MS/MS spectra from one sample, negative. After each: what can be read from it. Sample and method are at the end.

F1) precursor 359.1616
226.1238|4 (C15H16NO-)
241.0983|80 (C14H13N2O2-)
242.1018|11
256.1221|7
269.1298|16 (C16H17N2O2- (loss of C3H6O3))
287.1402|100 (C16H19N2O3- (loss of C3H4O2))
288.1438|14
300.1118|12 (C16H16N2O4-•)
359.1613|44 (precursor)
-> C19H23N2O5-; most likely C19H24N2O5 as [M-H]-. No structure assigned. Estimated probability 0.87. Collision energy 20.

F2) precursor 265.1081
115.0763|100 (C6H11O2-)
116.0795|5
117.0920|43 (C6H13O2-)
121.0293|55 (C7H5O2-)
122.0325|4
221.1179|3
265.1079|20 (precursor)
-> C14H17O5-; most likely C14H18O5 as [M-H]-. No structure assigned. Estimated probability 0.99. Collision energy 20.

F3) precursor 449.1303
96.9596|1 (HO4S-)
351.1625|4 (C19H27O4S- (loss of H2O4S))
352.1662|1
369.1731|1 (C19H29O5S- (loss of SO3))
449.1298|100 (precursor)
-> Ion formula C19H29O8S2-; adduct and structure open. Estimated probability 0.92. Collision energy 10.

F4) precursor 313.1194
122.0611|3 (C7H8NO-)
213.1032|7 (C13H13N2O-)
227.1187|2
239.1189|1
241.0981|4 (C14H13N2O2- (loss of C3H4O2))
241.1345|13 (C15H17N2O- (loss of C2O3))
251.1188|12 (C16H15N2O- (loss of CH2O3))
252.1223|1
267.1137|3 (C16H15N2O2- (loss of CH2O2))
269.1294|15 (C16H17N2O2- (loss of CO2))
270.1325|2
285.1242|48 (C16H17N2O3- (loss of CO))
286.1277|6
313.1191|100 (precursor)
-> Ion formula C17H17N2O4-; adduct and structure open. Estimated probability 0.98. Collision energy 25.

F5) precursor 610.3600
59.0142|3
71.0144|5 (C3H3O2-)
74.0253|100 (C2H4NO2-)
85.0300|5 (C4H5O2-)
113.0248|5 (C5H5O3-)
610.3593|10 (precursor)
-> C32H52NO10-; most likely C32H53NO10 as [M-H]-. No structure assigned. Likely class: Steroids and steroid derivatives. Estimated probability 0.98. Collision energy 50.
Ranked candidates for C32H53NO10 [M-H]-: CC(CCC(=O)NCC(=O)O)C1CCC2C3CCC4CC(OC5OC(CO)C(O)C(O)C5O)CCC4(C)C3CC(O)C12C, p=0.29; CC(CCC(=O)NCC(=O)O)C1CCC2C3C(O)CC4CC(OC5OC(CO)C(O)C(O)C5O)CCC4(C)C3CCC12C (in silico), p=0.07; none of these, p=0.64

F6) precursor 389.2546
329.2331|12 (C18H33O5- (loss of C2H4O2))
330.2360|1
347.2427|1 (C18H35O6- (loss of C2H2O))
389.2535|100 (precursor)
-> Ion formula C20H37O7-; adduct and structure open. Estimated probability 0.99. Collision energy 10.

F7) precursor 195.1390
78.9189|7
80.9169|63
81.0346|100 (C5H5O-)
82.0377|3
95.0503|20 (C6H7O-)
113.0971|12 (C7H13O- (loss of C5H6O))
124.0529|17 (C7H8O2-•)
125.0606|5 (C7H9O2- (loss of C5H10))
137.0969|3
139.1128|4 (C9H15O- (loss of C3H4O))
151.1128|9 (C10H15O- (loss of C2H4O))
195.1389|47 (precursor)
-> C12H19O2-; most likely C12H20O2 as [M-H]-. No structure assigned. Estimated probability 0.98. Collision energy 30.
Ranked candidates for C12H20O2 [M-H]-: 6-hydroxydodeca-2,4-dienal, CCCCCCC(O)C=CC=CC=O, p=0.30; 2-(1-hydroxyheptyl)cyclopent-2-en-1-one, CCCCCCC(O)C1=CCCC1=O, p=0.09; none of these, p=0.61

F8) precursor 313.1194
59.0137|5 (C2H3O2-)
121.0530|4
122.0609|13 (C7H8NO-)
160.0640|6
213.1031|34 (C13H13N2O-)
225.1031|4 (C14H13N2O- (loss of C3H4O3))
226.1108|3
227.1187|5 (C14H15N2O- (loss of C3H2O3))
239.1186|6 (C15H15N2O- (loss of C2H2O3))
241.0980|17 (C14H13N2O2- (loss of C3H4O2))
241.1344|45 (C15H17N2O- (loss of C2O3))
242.1381|5
251.1187|48 (C16H15N2O- (loss of CH2O3))
252.1223|6
254.1059|6
267.1137|7 (C16H15N2O2- (loss of CH2O2))
269.1293|37 (C16H17N2O2- (loss of CO2))
270.1328|5
285.1242|93 (C16H17N2O3- (loss of CO))
286.1277|12
295.1085|3
313.1191|100 (precursor)
-> Ion formula C17H17N2O4-; adduct and structure open. Estimated probability 0.98. Collision energy 30.

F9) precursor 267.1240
59.0140|16 (C2H3O2-)
79.9576|17
96.9599|7
112.0401|3
123.0085|5
133.0768|7
179.1442|45 (C12H19O- (loss of C2O4))
180.1470|7
195.9590|12
205.1234|21 (C13H17O2- (loss of CH2O3))
219.0291|11
221.8417|4
223.1340|100 (C13H19O3- (loss of CO2))
223.1694|4
224.1372|15
249.1132|20 (C14H17O4- (loss of H2O))
267.1242|77 (precursor)
-> C14H19O5-; most likely C14H20O5 as [M-H]-. No structure assigned. Estimated probability 0.94. Collision energy 25.
Ranked candidates for C14H20O5 [M-H]-: CCCCCc1oc(CCC(=O)O)c(C(=O)O)c1C, p=0.45; 2-(2-carboxyethyl)-4,5-dipropylfuran-3-carboxylic acid, CCCc1oc(CCC(=O)O)c(C(=O)O)c1CCC, p=0.04; none of these, p=0.51

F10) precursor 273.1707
192.9963|8
193.0866|5 (C11H13O3- (loss of C3H12O2))
193.1596|18 (C13H21O- (loss of CH4O4))
211.1701|100 (C13H23O2- (loss of CH2O3))
212.1734|14
227.1650|61 (C13H23O3- (loss of CH2O2))
228.1683|8
255.1600|12 (C14H23O4- (loss of H2O))
273.1705|94 (precursor)
-> Ion formula C14H25O5-; adduct and structure open. Likely class: Fatty Acyls. Estimated probability 1.00. Collision energy 30.

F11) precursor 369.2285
95.0503|1 (C6H7O-)
115.0404|5 (C5H7O3-)
127.0769|5 (C7H11O2-)
139.0768|1 (C8H11O2-)
145.0507|4 (C6H9O4-)
146.0541|1
149.0974|2 (C10H13O-)
155.0713|2 (C8H11O3-)
181.0872|1 (C10H13O3-)
193.0870|2 (C11H13O3-)
195.1026|2 (C11H15O3-)
199.0978|1 (C10H15O4-)
213.1130|1 (C11H17O4-)
221.1182|1 (C13H17O3-)
229.1082|1 (C11H17O5-)
351.2178|3 (C20H31O5- (loss of H2O))
369.2283|100 (precursor)
-> C20H33O6-; most likely C20H34O6 as [M-H]-. No structure assigned. Likely class: Fatty Acyls. Estimated probability 0.99. Collision energy 20.
Ranked candidates for C20H34O6 [M-H]-: CCCCCC=CCC(O)C=CC(O)C1CC(O)C(CCCC(=O)O)O1, p=0.30; CCCCCC=CCC(O)C1CC(O)C(C=CC(O)CCCC(=O)O)O1, p=0.14; CCCCCC(O)C=CC1OC(C(O)CC=CCCCC(=O)O)CC1O, p=0.08; none of these, p=0.48

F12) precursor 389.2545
59.0142|4
171.1028|4 (C9H15O3-)
199.1341|5 (C11H19O3-)
201.1135|6 (C10H17O4-)
211.1343|4
229.1449|3
311.2224|4
329.2331|100 (C18H33O5- (loss of C2H4O2))
330.2366|15
347.2437|19 (C18H35O6- (loss of C2H2O))
-> Ion formula C20H37O7-; adduct and structure open. Estimated probability 0.99. Collision energy 30.

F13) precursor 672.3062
478.2628|2 (C26H40NO5S-)
496.2737|28 (C26H42NO6S-)
497.2756|5
672.3051|100 (precursor)
-> C32H50NO12S-; most likely C32H51NO12S as [M-H]-. No structure assigned. Estimated probability 0.95. Collision energy 20.
Ranked candidates for C32H51NO12S [M-H]-: CC(CCC(=O)NCCS(=O)(=O)O)C1CCC2C3C(=O)CC4CC(OC5OC(C(=O)O)C(O)C(O)C5O)CCC4(C)C3CCC12C (in silico), p=0.16; none of these, p=0.84

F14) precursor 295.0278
171.0811|4 (C12H11O-)
215.0710|100 (C13H11O3- (loss of SO3))
216.0743|9
251.0378|5 (C12H11O4S- (loss of CO2))
295.0277|93 (precursor)
-> C13H11O6S-; most likely C13H12O6S as [M-H]-. No structure assigned. Estimated probability 0.97. Collision energy 20.
Ranked candidates for C13H12O6S [M-H]-: Desmethylnaproxen-6-O-sulfate, CC(C(=O)O)c1ccc2cc(OS(=O)(=O)O)ccc2c1, p=0.47; none of these, p=0.53

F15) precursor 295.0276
171.0811|16 (C12H11O-)
215.0708|100 (C13H11O3- (loss of SO3))
216.0743|9
251.0379|4
295.0275|25 (precursor)
-> C13H11O6S-; most likely C13H12O6S as [M-H]-. No structure assigned. Estimated probability 0.97. Collision energy 25.
Ranked candidates for C13H12O6S [M-H]-: Desmethylnaproxen-6-O-sulfate, CC(C(=O)O)c1ccc2cc(OS(=O)(=O)O)ccc2c1, p=0.47; none of these, p=0.53

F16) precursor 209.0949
78.9592|63 (O3P-)
153.0322|44 (C4H10O4P- (loss of C4H8))
209.0947|100 (precursor)
-> C8H18O4P-; most likely C8H19O4P as [M-H]-. No structure assigned. Likely class: Organic phosphoric acids and derivatives. Estimated probability 0.96. Collision energy 25.
Ranked candidates for C8H19O4P [M-H]-: Di-n-butyl phosphate, CCCCOP(=O)(O)OCCCC, p=0.36; bis(2-methylpropyl) hydrogen phosphate, CC(C)COP(=O)(O)OCC(C)C, p=0.05; ditert-butyl hydrogen phosphate, CC(C)(C)OP(=O)(O)OC(C)(C)C, p=0.04; none of these, p=0.55

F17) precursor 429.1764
113.0240|1 (C5H5O3-)
175.0244|1 (C6H7O6-)
267.1235|3 (C14H19O5-)
369.1544|1 (C18H25O8- (loss of C2H4O2))
429.1759|100 (precursor)
-> Ion formula C20H29O10-; adduct and structure open. Estimated probability 0.98. Collision energy 10.

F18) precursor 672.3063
79.9580|5
124.0079|4 (C2H6NO3S-)
478.2631|70
479.2666|11
496.2737|100 (C26H42NO6S-)
497.2770|16
-> C32H50NO12S-; most likely C32H51NO12S as [M-H]-. No structure assigned. Estimated probability 0.93. Collision energy 50.
Ranked candidates for C32H51NO12S [M-H]-: CC(CCC(=O)NCCS(=O)(=O)O)C1CCC2C3C(=O)CC4CC(OC5OC(C(=O)O)C(O)C(O)C5O)CCC4(C)C3CCC12C (in silico), p=0.16; none of these, p=0.84

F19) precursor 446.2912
74.0250|5 (C2H4NO2-)
113.0244|1 (C5H5O3-)
174.9561|1
446.2906|100 (precursor)
-> C26H40NO5-; most likely C26H41NO5 as [M-H]-. No structure assigned. Likely class: Steroids and steroid derivatives. Estimated probability 0.90. Collision energy 25.
Ranked candidates for C26H41NO5 [M-H]-: 7-oxo-glycolithocholate, CC(CCC(=O)NCC(=O)O)C1CCC2C3C(=O)CC4CC(O)CCC4(C)C3CCC12C, p=0.26; CC(CCC(=O)NCC(=O)O)C1CCC2C3CCC4CC(O)CCC4(C)C3CC(=O)C12C (in silico), p=0.05; none of these, p=0.69

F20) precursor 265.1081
85.0658|6 (C5H9O-)
115.0763|100 (C6H11O2-)
116.0796|5
117.0920|11 (C6H13O2-)
121.0294|48 (C7H5O2-)
-> C14H17O5-; most likely C14H18O5 as [M-H]-. No structure assigned. Estimated probability 0.99. Collision energy 30.

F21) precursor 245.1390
59.0133|1 (C2H3O2-)
141.1279|20 (C9H17O-)
142.1311|1
180.9885|2
183.1384|14 (C11H19O2- (loss of CH2O3))
184.1417|1
185.1177|6 (C10H17O3- (loss of C2H4O2))
201.0915|2
245.1388|100 (precursor)
-> Ion formula C12H21O5-; adduct and structure open. Estimated probability 0.99. Collision energy 10.

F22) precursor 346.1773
113.0358|43 (C4H5N2O2-)
124.0519|10 (C5H6N3O-)
128.0718|32 (C6H10NO2-)
146.0613|12 (C9H8NO-)
155.1191|37 (C8H15N2O-)
156.1032|20 (C8H14NO2-)
171.1140|15 (C8H15N2O2-)
173.0722|8 (C10H9N2O-)
181.0983|16 (C9H13N2O2-)
182.0824|36 (C9H12NO3-)
189.0670|10 (C10H9N2O2-)
199.0877|96 (C12H11N2O-)
199.1089|74 (C9H15N2O3-)
200.0912|10
214.0987|13 (C12H12N3O-)
237.1119|40
242.0936|20 (C13H12N3O2-)
300.1718|14 (C17H22N3O2- (loss of CH2O2))
317.1758|7
328.1666|100 (C18H22N3O3- (loss of H2O))
329.1700|19
346.1770|14 (precursor)
-> Ion formula C18H24N3O4-; adduct and structure open. Estimated probability 0.99. Collision energy 30.

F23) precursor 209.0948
59.0137|1
78.9591|15 (O3P-)
153.0322|19 (C4H10O4P- (loss of C4H8))
165.1278|1
209.0947|100 (precursor)
-> C8H18O4P-; most likely C8H19O4P as [M-H]-. No structure assigned. Likely class: Organic phosphoric acids and derivatives. Estimated probability 0.97. Collision energy 20.
Ranked candidates for C8H19O4P [M-H]-: Di-n-butyl phosphate, CCCCOP(=O)(O)OCCCC, p=0.13; none of these, p=0.87

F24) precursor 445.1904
59.0140|4
74.0252|59
78.9592|3
79.9575|3
85.0297|5 (C4H5O2-)
96.9605|100 (HO4S-)
113.0246|5 (C5H5O3-)
385.1689|19 (C19H29O6S- (loss of C2H4O2))
415.1795|54 (C20H31O7S- (loss of CH2O))
416.1832|10
427.1793|8 (C21H31O7S- (loss of H2O))
445.1898|37 (precursor)
-> Ion formula C21H33O8S-; adduct and structure open. Likely class: Steroids and steroid derivatives. Estimated probability 0.96. Collision energy 50.

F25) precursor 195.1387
81.0343|34 (C5H5O-)
95.0498|6 (C6H7O-)
104.9283|1
113.0968|21 (C7H13O- (loss of C5H6O))
124.0526|20 (C7H8O2-•)
125.0598|2 (C7H9O2- (loss of C5H10))
137.0966|3 (C9H13O- (loss of C3H6O))
148.9183|2
151.1125|5 (C10H15O- (loss of C2H4O))
166.0994|2
177.1280|2 (C12H17O- (loss of H2O))
180.1150|4 (C11H16O2-•)
195.1386|100 (precursor)
-> Ion formula C12H19O2-; adduct and structure open. Estimated probability 1.00. Collision energy 10.

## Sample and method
Organism listed for the study: Homo sapiens
Data set: Recurrent unidentified spectra of human plasma (consensus spectra)
